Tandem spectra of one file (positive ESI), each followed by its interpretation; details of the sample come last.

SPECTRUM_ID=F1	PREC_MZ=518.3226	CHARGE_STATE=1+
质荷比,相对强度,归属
55.055,7,
57.071,8,C4H9+
60.081,7,C3H10N+
67.055,8,C5H7+
69.070,7,C5H9+
71.086,6,C5H11+
81.070,9,C6H9+
82.066,6,
83.086,5,C6H11+
86.097,28,C5H12N+
95.086,7,C7H11+
97.102,4,C7H13+
104.107,100,C5H14NO+
113.000,26,
146.982,15,C2H5NaO4P+
148.004,7,
169.026,17,
184.074,9,
264.268,16,
280.264,9,
313.273,6,
459.248,37,C21H41NaO7P+ (loss of C3H9N)
460.250,9,
518.320,21,C24H50NNaO7P+ (precursor)
//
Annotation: [M+Na]+ of C24H50NO7P. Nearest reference: LPC 16:0; the fit is partial. Eluted at 341 s.

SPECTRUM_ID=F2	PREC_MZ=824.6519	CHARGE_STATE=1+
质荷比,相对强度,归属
60.081,6,C3H10N+
71.074,5,
86.097,36,C5H12N+
125.000,21,C2H6O4P+
146.982,7,
184.073,100,C5H15NO4P+
185.077,5,
//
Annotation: C48H91NO7P+; most likely C48H90NO7P as [M+H]+. No structure assigned. Class: Glycerophospholipids. Eluted at 338 s.

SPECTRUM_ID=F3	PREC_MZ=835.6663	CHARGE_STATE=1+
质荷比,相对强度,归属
60.081,7,C3H10N+
67.055,16,C5H7+
69.070,11,C5H9+
71.074,17,
71.086,6,C5H11+
79.055,6,C6H7+
81.070,12,C6H9+
83.086,7,C6H11+
86.097,94,C5H12N+
87.100,6,
91.055,7,C7H7+
93.070,8,C7H9+
95.086,10,C7H11+
97.101,5,C7H13+
124.938,6,
125.000,21,
146.982,49,C2H5NaO4P+
184.073,100,
185.077,6,
207.998,7,C3H8NNaO6P+
361.273,5,C21H38NaO3+
463.220,5,
651.523,13,
768.589,6,
775.513,5,
776.601,10,
778.607,5,C44H86NNaO6P+ (loss of C3H7N)
835.674,5,C47H93N2NaO6P+ (precursor)
//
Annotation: The ion is C47H93N2NaO6P+. Eluted at 337 s.

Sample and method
Species: Mus musculus
Instrument: Q Exactive Plus
Study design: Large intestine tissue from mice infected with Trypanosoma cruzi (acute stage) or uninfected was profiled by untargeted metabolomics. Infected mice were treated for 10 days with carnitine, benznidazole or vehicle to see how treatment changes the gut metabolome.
Material: large intestine tissue
Treatment: none (uninfected)
Time: 10 days of treatment
Health: uninfected
Intestine segment position: C
Study: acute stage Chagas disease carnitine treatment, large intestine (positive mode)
